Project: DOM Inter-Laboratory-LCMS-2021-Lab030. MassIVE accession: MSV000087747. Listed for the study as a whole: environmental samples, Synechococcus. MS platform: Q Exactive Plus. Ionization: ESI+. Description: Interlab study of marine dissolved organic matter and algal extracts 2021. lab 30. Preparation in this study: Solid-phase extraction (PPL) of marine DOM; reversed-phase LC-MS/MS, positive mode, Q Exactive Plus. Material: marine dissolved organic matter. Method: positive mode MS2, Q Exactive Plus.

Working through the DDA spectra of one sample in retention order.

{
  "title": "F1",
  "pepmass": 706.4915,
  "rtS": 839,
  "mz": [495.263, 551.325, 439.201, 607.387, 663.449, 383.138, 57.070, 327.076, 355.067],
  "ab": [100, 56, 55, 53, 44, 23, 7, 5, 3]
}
No annotation.

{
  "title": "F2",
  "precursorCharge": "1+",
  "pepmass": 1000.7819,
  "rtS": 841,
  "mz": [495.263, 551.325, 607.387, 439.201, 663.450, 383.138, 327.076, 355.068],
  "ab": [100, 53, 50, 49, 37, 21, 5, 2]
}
Unassigned.

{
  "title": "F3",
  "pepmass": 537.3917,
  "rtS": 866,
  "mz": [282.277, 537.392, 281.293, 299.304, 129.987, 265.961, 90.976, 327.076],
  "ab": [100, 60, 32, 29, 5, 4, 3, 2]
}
Unknown.

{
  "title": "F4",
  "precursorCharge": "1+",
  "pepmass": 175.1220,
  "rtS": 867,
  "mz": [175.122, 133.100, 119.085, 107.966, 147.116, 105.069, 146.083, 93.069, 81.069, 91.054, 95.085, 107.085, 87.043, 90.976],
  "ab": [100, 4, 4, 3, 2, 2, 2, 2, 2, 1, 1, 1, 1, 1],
  "assignment": ["C11H15N2+ precursor", "C10H13+ (CH2N2 lost)", "C9H11+ (C2H4N2 lost)", "", "", "C8H9+ (C3H6N2 lost)", "C9H10N2+•", "C7H9+ (C4H6N2 lost)", "C6H9+ (C5H6N2 lost)", "C7H7+ (C4H8N2 lost)", "C7H11+ (C4H4N2 lost)", "C8H11+ (C3H4N2 lost)", "", ""]
}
The ion is C11H15N2+. Estimated probability 0.99.

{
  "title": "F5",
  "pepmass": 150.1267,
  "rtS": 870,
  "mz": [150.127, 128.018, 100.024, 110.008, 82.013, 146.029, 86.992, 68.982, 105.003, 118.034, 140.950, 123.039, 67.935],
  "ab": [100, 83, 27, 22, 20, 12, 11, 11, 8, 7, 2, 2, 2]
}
Not annotated.

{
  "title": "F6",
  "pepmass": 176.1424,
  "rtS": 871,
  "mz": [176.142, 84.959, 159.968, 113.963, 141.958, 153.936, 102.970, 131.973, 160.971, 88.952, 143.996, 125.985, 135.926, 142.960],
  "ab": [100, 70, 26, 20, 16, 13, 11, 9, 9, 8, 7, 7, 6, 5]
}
Not annotated.

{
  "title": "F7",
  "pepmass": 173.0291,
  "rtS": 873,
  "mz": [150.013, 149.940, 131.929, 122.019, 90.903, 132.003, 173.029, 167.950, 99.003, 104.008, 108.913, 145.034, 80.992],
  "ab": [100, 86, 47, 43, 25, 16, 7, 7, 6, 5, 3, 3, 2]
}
Unknown.

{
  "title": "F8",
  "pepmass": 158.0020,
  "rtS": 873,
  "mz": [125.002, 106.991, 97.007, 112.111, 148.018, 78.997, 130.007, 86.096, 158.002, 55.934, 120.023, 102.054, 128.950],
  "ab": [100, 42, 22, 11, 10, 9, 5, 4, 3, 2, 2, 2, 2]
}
No confident match or formula.

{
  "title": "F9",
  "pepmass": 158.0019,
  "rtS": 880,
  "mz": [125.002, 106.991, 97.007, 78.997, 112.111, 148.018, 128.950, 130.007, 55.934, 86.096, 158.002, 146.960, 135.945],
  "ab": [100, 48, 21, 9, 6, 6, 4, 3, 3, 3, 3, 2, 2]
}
No confident match or formula.

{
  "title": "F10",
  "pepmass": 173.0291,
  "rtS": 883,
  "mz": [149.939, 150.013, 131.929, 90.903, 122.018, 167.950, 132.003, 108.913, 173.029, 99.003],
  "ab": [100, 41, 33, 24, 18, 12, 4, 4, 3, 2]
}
Not annotated.

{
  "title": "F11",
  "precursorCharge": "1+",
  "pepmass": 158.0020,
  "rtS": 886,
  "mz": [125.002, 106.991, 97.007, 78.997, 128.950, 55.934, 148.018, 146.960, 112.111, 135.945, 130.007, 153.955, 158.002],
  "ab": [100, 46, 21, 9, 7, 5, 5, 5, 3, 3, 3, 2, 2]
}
Not annotated.

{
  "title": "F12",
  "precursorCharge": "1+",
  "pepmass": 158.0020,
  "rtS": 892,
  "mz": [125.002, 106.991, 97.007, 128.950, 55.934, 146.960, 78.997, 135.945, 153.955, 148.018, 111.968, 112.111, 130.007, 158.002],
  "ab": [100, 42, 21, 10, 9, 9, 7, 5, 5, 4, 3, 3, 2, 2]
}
No annotation.
